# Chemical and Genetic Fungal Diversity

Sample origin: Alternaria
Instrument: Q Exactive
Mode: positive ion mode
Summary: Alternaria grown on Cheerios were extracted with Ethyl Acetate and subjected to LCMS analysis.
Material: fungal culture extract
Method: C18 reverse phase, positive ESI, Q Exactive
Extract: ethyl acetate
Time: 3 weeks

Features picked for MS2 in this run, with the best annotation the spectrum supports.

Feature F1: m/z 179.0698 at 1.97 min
strong (>30%): 56.9649 95.0489 [C6H7O+] 105.0696 [C8H9+] 119.0488 [C8H7O+] 120.0442 133.0644 [C9H9O+] 136.0278 137.0593 [C8H9O2+] 161.0592 [C10H9O2+] 179.0698 [C10H11O3+ (precursor)]
medium (5-30%): 57.0700 91.0540 [C7H7+] 135.0438 [C8H7O2+] 151.0750 [C9H11O2+]
Composition C10H11O3+; not identified further.

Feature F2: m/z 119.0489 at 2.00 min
strong (>30%): 91.0540 [C7H7+] 119.0489 [C8H7O+ (precursor)]
medium (5-30%): 65.0385 [C5H5+] 92.0493 95.0488
weak (<5%): 92.0573
Composition C8H7O+; not identified further. Co-elutes with F1, which gives this ion as a fragment: possibly formed in the source.

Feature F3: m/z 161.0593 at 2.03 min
strong (>30%): 105.0697 [C8H9+] 133.0645 [C9H9O+] 161.0595 [C10H9O2+ (precursor)]
medium (5-30%): 56.9650 79.0541 [C6H7+] 84.9595 91.0540 [C7H7+] 115.0540 [C9H7+] 117.0695 [C9H9+] 119.0489 [C8H7O+] 119.0853 137.9866 138.0340 138.9856
Composition C10H9O2+; not identified further.

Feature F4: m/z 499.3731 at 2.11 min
strong (>30%): 116.1067 [C6H14NO+] 499.3727 [C27H51N2O6+ (precursor)]
medium (5-30%): 84.0804 [C5H10N+] 123.1162 [C9H15+] 142.1224 [C8H16NO+] 184.1692 [C11H22NO+] 202.1066 [C9H16NO4+] 302.1957 [C15H28NO5+] 399.2841 [C21H39N2O5+]
weak (<5%): 198.1847 [C12H24NO+]
C27H51N2O6+; most likely C27H50N2O6 as [M+H]+. No structure assigned.

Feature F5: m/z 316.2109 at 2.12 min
strong (>30%): 102.0910 [C5H12NO+] 316.2106 [C16H30NO5+ (precursor)]
medium (5-30%): 62.0601 [C2H8NO+] 81.0696 [C6H9+] 123.1164 [C9H15+]
weak (<5%): 115.0386 [C5H7O3+] 128.1066 [C7H14NO+]
C16H30NO5+; most likely C16H29NO5 as [M+H]+. No structure assigned. Likely class: Fatty Acyls.
Candidates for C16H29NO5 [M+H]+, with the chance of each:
COC(=O)CCC(=O)OCCN1C(C)(C)CC(O)CC1(C)C: 11%
CC1(C)CC(OC(=O)CCCC(=O)O)CC(C)(C)N1CCO (in silico): 3%
COC(=O)CCC(=O)OC1CC(C)(C)N(CCO)C(C)(C)C1 (in silico): 3%
none of these: 83%

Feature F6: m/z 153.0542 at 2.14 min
strong (>30%): 79.0541 [C6H7+] 107.0489 [C7H7O+]
medium (5-30%): 83.0489 [C5H7O+] 93.0696 95.0489 [C6H7O+] 107.0852 109.0281 [C6H5O2+] 110.0598 111.0438 [C6H7O2+] 111.0801 125.0595 [C7H9O2+] 135.0437 [C8H7O2+] 135.0801 153.0545 [C8H9O3+ (precursor)]
Composition C8H9O3+; not identified further.

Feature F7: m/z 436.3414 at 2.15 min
strong (>30%): 149.0230 [C8H5O3+]
medium (5-30%): 57.0700 [C4H9+] 71.0855 [C5H11+] 95.0487 [C6H7O+] 121.0282 [C7H5O2+] 167.0335 [C8H7O4+]
weak (<5%): 167.8848 181.1631 213.0486 223.8551
C26H46NO4+; most likely C26H42O4 as [M+NH4]+. No structure assigned.
Candidates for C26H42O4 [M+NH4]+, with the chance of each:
Dinonyl phthalate, CCCCCCCCCOC(=O)c1ccccc1C(=O)OCCCCCCCCC: 11%
Octyl decyl phthalate, CCCCCCCCCCOC(=O)c1ccccc1C(=O)OCCCCCCCC: 5%
1-O-heptyl 2-O-undecyl benzene-1,2-dicarboxylate, CCCCCCCCCCCOC(=O)c1ccccc1C(=O)OCCCCCCC: 4%
bis(2-ethylheptyl) benzene-1,2-dicarboxylate, CCCCCC(CC)COC(=O)c1ccccc1C(=O)OCC(CC)CCCCC: 3%
none of these: 77%

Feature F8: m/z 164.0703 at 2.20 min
strong (>30%): 123.0438 [C7H7O2+] 164.0699 [C9H10NO2+ (precursor)]
medium (5-30%): 79.0541 [C6H7+] 91.0541 [C7H7+] 93.0697 [C7H9+] 105.0696 [C8H9+] 117.0696 119.0853 121.0645 [C8H9O+] 135.0800 137.0959 139.9819 140.0295 147.0439 [C9H7O2+]
Best ion formula, uncertain: C9H10NO2+.

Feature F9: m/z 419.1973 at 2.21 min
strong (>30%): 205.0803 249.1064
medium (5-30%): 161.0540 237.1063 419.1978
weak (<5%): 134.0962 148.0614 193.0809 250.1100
Unassigned.

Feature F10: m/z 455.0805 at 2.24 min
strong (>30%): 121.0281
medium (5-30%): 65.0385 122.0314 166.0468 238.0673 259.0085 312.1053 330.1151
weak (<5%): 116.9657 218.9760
Not annotated.

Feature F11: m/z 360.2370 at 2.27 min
strong (>30%): 116.1067 [C6H14NO+] 360.2369 [C18H34NO6+ (precursor)]
medium (5-30%): 76.0755 [C3H10NO+] 81.0697 [C6H9+] 84.0806 [C5H10N+] 123.1165 [C9H15+] 145.0491 [C6H9O4+] 216.1225 [C10H18NO4+]
weak (<5%): 142.1223 [C8H16NO+]
C18H34NO6+; most likely C18H33NO6 as [M+H]+. No structure assigned.

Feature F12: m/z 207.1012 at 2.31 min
strong (>30%): 133.0645 [C9H9O+] 135.0437 [C8H7O2+]
medium (5-30%): 84.9595 102.9700 120.0805 143.0852 [C11H11+] 143.9964 145.0645 [C10H9O+] 147.0800 [C10H11O+] 161.0956 [C11H13O+] 171.0799 [C12H11O+] 189.0904 [C12H13O2+] 207.0993 [C12H15O3+ (precursor)]
weak (<5%): 105.0695 [C8H9+]
Composition C12H15O3+; not identified further.

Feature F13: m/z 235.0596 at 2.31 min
strong (>30%): 189.0542 [C11H9O3+] 217.0490 [C12H9O4+]
medium (5-30%): 161.0956 175.0749 189.0900 191.0699 [C11H11O3+] 193.0490 [C10H9O4+] 207.0645 [C11H11O4+] 217.0833 218.0525 235.0591 [C12H11O5+ (precursor)]
weak (<5%): 185.0592 193.1379
C12H11O5+; most likely C12H10O5 as [M+H]+. No structure assigned.
Candidates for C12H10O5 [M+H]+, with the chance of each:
Cc1cc(=O)c2c(CC(=O)O)cc(O)cc2o1: 12%
Anhydrobrazilic Acid, COc1ccc2c(=O)c(CC(=O)O)coc2c1: 8%
6-acetyl-5,7-dihydroxy-2-methylchromen-4-one, CC(=O)c1c(O)cc2oc(C)cc(=O)c2c1O: 4%
none of these: 76%

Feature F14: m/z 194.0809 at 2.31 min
strong (>30%): 81.0697 [C6H9+] 95.0489 [C6H7O+] 97.0282 [C5H5O2+] 109.0645 [C7H9O+] 123.0437 [C7H7O2+] 137.0594 [C8H9O2+] 178.0858
medium (5-30%): 57.0336 [C3H5O+] 79.0540 [C6H7+] 105.0696 [C8H9+] 133.0645 [C9H9O+] 150.0909 [C9H12NO+] 151.0750 [C9H11O2+] 179.0699
Composition C10H12NO3+; not identified further.

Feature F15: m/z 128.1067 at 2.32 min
strong (>30%): 86.0962 [C5H12N+]
medium (5-30%): 60.0445 [C2H6NO+] 69.0698 [C5H9+] 82.0650 [C5H8N+] 85.0282 128.1067 [C7H14NO+ (precursor)]
weak (<5%): 83.0853 [C6H11+]
Composition C7H14NO+; not identified further.
Candidates, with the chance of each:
3-Amino-5-methylhexanoic acid, CC(C)CC(N)CC(=O)O as [M+H-H2O]+: 24%
4-butylazetidin-2-one, CCCCC1CC(=O)N1 as [M+H]+: 5%
3-Amino-4-methylhexanoic acid, CCC(C)C(N)CC(=O)O as [M+H-H2O]+: 4%
4-(2-methylpropyl)azetidin-2-one, CC(C)CC1CC(=O)N1 as [M+H]+: 3%
none of these: 64%

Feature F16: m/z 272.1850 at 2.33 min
strong (>30%): 58.0653 [C3H8N+] 272.1851 [C14H26NO4+ (precursor)]
medium (5-30%): 81.0697 [C6H9+] 84.0806 [C5H10N+] 115.0387 [C5H7O3+] 123.1165 [C9H15+] 140.1430 [C9H18N+]
C14H26NO4+; most likely C14H25NO4 as [M+H]+. No structure assigned. Likely class: Fatty Acyls.
Candidates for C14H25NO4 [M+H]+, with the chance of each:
COC(=O)CCC(=O)OC1CC(C)(C)NC(C)(C)C1: 25%
CC1(C)CC(OC(=O)CCCC(=O)O)CC(C)(C)N1: 23%
CC(CC(=O)OC1CC(C)(C)NC(C)(C)C1)C(=O)O: 4%
none of these: 48%

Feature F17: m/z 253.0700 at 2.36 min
strong (>30%): 189.0541 [C11H9O3+] 193.0492 [C10H9O4+] 217.0490 [C12H9O4+] 235.0595 [C12H11O5+]
medium (5-30%): 85.0283 [C4H5O2+] 104.0340 107.0489 [C7H7O+] 123.0438 [C7H7O2+] 165.0542 [C9H9O3+] 167.0334 [C8H7O4+] 194.0529 195.0283 [C9H7O5+] 218.0523 248.0803
C12H13O6+; most likely C12H12O6 as [M+H]+. No structure assigned.
Candidates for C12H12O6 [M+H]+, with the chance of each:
CC1(O)CC(=O)c2c(CC(=O)O)cc(O)cc2O1 (in silico): 12%
none of these: 88%

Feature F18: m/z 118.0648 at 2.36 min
strong (>30%): 91.0540 [C7H7+] 118.0649 [C8H8N+ (precursor)]
medium (5-30%): 53.0388 [C4H5+] 72.0806 95.0489
weak (<5%): 65.0385 [C5H5+] 105.0446
Composition C8H8N+; not identified further.

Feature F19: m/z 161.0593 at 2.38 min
strong (>30%): 105.0696 [C8H9+] 133.0645 [C9H9O+] 161.0594 [C10H9O2+ (precursor)]
medium (5-30%): 79.0540 [C6H7+] 91.0540 [C7H7+] 115.0539 [C9H7+] 117.0696 [C9H9+] 119.0489 [C8H7O+] 137.9865 138.0338 138.9856 139.0331
weak (<5%): 103.0540 [C8H7+] 133.1007
Composition C10H9O2+; not identified further.

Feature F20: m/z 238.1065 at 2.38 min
strong (>30%): 198.1120 238.1061 [C12H16NO4+ (precursor)]
medium (5-30%): 95.0489 [C6H7O+] 133.0645 [C9H9O+] 134.0597 [C8H8NO+] 135.0437 [C8H7O2+] 138.0545 [C7H8NO2+] 152.0701 [C8H10NO2+] 153.0905 [C9H13O2+] 161.0592 [C10H9O2+] 178.0857 [C10H12NO2+] 179.0697 [C10H11O3+] 196.0957 [C10H14NO3+] 197.0801 [C10H13O4+]
Composition C12H16NO4+; not identified further.

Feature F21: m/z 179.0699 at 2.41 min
strong (>30%): 95.0488 [C6H7O+] 105.0696 [C8H9+] 119.0488 [C8H7O+] 133.0644 [C9H9O+] 161.0592 [C10H9O2+] 179.0697 [C10H11O3+ (precursor)]
medium (5-30%): 57.0336 [C3H5O+] 79.0540 [C6H7+] 91.0539 [C7H7+] 107.0488 [C7H7O+] 111.0437 [C6H7O2+] 135.0436 [C8H7O2+] 137.0593 [C8H9O2+] 151.0748 [C9H11O2+]
C10H11O3+; most likely C10H10O3 as [M+H]+. No structure assigned.

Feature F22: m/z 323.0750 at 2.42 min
strong (>30%): 137.0230 [C7H5O3+] 231.0646 [C13H11O4+] 259.0594 [C14H11O5+] 277.0698 [C14H13O6+] 323.0752 [C15H15O8+ (precursor)]
medium (5-30%): 179.0335 [C9H7O4+] 189.0543 [C11H9O3+] 203.0697 [C12H11O3+] 209.0801 [C11H13O4+] 215.0699 [C13H11O3+] 217.0490 [C12H9O4+] 241.0489 [C14H9O4+] 243.0644 [C14H11O4+] 261.0747 [C14H13O5+]
C15H15O8+; most likely C15H14O8 as [M+H]+. No structure assigned. Likely class: Benzopyrans.

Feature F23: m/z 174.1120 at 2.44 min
strong (>30%): 86.0962 [C5H12N+] 128.1067 [C7H14NO+]
medium (5-30%): 132.1016 [C6H14NO2+] 146.0596
weak (<5%): 69.0698
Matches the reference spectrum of N-acetyl-l-leucine. Formula C8H15NO3, ion [M+H]+, structure CC(=O)NC(CC(C)C)C(=O)O. Could also be N-Acetyl-D-allo-isoleucine (CCC(C)C(N=C(C)O)C(=O)O).

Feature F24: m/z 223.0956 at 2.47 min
strong (>30%): 149.0594 [C9H9O2+] 205.0853 [C12H13O3+] 223.0946 [C12H15O4+ (precursor)]
medium (5-30%): 113.9634 119.0490 [C8H7O+] 135.0437 [C8H7O2+] 141.9583 145.0644 [C10H9O+] 149.0229 [C8H5O3+] 159.0801 [C11H11O+] 159.9687 181.0854 [C10H13O3+] 187.0749 [C12H11O2+] 204.0650
C12H15O4+; most likely C12H14O4 as [M+H]+. No structure assigned.

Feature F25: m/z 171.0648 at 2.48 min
strong (>30%): 125.0594 [C7H9O2+] 148.9766 171.0653 [C8H11O4+ (precursor)]
medium (5-30%): 67.0542 [C5H7+] 72.0443 89.0707 97.0645 [C6H9O+] 111.0438 [C6H7O2+] 112.0517 125.9606 130.9661 148.0180 152.0786 153.0542 [C8H9O3+]
C8H11O4+; most likely C8H10O4 as [M+H]+. No structure assigned.
Candidates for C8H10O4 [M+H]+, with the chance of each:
Penicillic acid, C=C(C)C(=O)C(=CC(=O)O)OC: 15%
5-hydroxy-4-methoxy-5-prop-1-en-2-ylfuran-2-one, C=C(C)C1(O)OC(=O)C=C1OC: 6%
none of these: 79%

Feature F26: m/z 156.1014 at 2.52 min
strong (>30%): 86.0962 128.1066
medium (5-30%): 58.0653 67.0542 [C5H7+] 69.0698 [C5H9+] 83.0853 [C6H11+] 93.0697 [C7H9+] 95.0488 [C6H7O+] 95.0853 [C7H11+] 97.0282 [C5H5O2+] 97.0646 [C6H9O+] 111.0801 [C7H11O+] 139.0750 [C8H11O2+] 156.1013 [C8H14NO2+ (precursor)]
Composition C8H14NO2+; not identified further.

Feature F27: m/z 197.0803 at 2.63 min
strong (>30%): 137.0593 [C8H9O2+] 197.0802 [C10H13O4+ (precursor)]
medium (5-30%): 81.0696 [C6H9+] 105.0695 109.0645 [C7H9O+] 133.0644 [C9H9O+] 151.0749 [C9H11O2+] 153.0905
weak (<5%): 95.0852 125.0229 142.0494 179.0698 [C10H11O3+] 180.1013 181.0853
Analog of Terrein (CCCC1CC(=O)C(=O)C1=O); mass difference +42.0106, +C2H2O. Ion C10H13O4+, neutral C10H12O4. The scaffold is a hypothesis.

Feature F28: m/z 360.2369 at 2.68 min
strong (>30%): 102.0911 [C5H12NO+] 123.1165 [C9H15+] 146.1172 [C7H16NO2+] 360.2368 [C18H34NO6+ (precursor)]
medium (5-30%): 62.0601 [C2H8NO+] 81.0697 [C6H9+] 84.0806 [C5H10N+] 106.0860 [C4H12NO2+] 115.0387 [C5H7O3+] 152.0563 159.0648 [C7H11O4+] 209.0803 220.1174 [C9H18NO5+] 260.1486 [C12H22NO5+]
C18H34NO6+; most likely C18H33NO6 as [M+H]+. No structure assigned.
Candidates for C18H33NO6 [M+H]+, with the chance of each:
COC(=O)CCC(=O)OC1CC(C)(C)N(OCC(C)(C)O)C(C)(C)C1: 4%
CC(C)(O)CON1C(C)(C)CC(OC(=O)CCCC(=O)O)CC1(C)C: 3%
CC1(C)CC(O)CC(C)(C)N1CCOCCOC(=O)CCCC(=O)O (in silico): 3%
none of these: 90%

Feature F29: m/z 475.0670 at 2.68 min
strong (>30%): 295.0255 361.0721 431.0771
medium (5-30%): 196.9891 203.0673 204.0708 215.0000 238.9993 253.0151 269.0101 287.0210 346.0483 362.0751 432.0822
No confident match or formula.

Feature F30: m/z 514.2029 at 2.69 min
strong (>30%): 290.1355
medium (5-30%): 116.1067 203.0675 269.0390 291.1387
Not annotated.

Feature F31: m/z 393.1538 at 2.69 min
strong (>30%): 197.0804 [C10H13O4+]
medium (5-30%): 109.0646 [C7H9O+] 137.0594 [C8H9O2+] 149.0229 [C8H5O3+] 198.0839 198.1118
weak (<5%): 81.0697 [C6H9+]
Composition C20H25O8+; not identified further.

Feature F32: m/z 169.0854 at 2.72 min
strong (>30%): 151.0749 [C9H11O2+] 169.0858 [C9H13O3+ (precursor)]
medium (5-30%): 79.0541 [C6H7+] 81.0697 [C6H9+] 85.0282 [C4H5O2+] 95.0853 [C7H11+] 97.1009 [C7H13+] 109.0645 [C7H9O+] 123.0438 [C7H7O2+] 123.0800 [C8H11O+] 127.0386 [C6H7O3+] 137.0594 [C8H9O2+] 146.9609 150.0908
C9H13O3+; most likely C9H12O3 as [M+H]+. No structure assigned.
Candidates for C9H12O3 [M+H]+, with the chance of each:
5-acetyl-2,6-dimethyl-2,3-dihydropyran-4-one, CC(=O)C1=C(C)OC(C)CC1=O: 21%
2-acetyl-3-hydroxy-5-methylcyclohex-2-en-1-one, CC(=O)C1=C(O)CC(C)CC1=O: 12%
none of these: 67%

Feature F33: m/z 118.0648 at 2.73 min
strong (>30%): 91.0540 [C7H7+] 118.0649 [C8H8N+ (precursor)]
medium (5-30%): 53.0388 [C4H5+] 72.0806 95.0489
weak (<5%): 115.0538
Composition C8H8N+; not identified further.
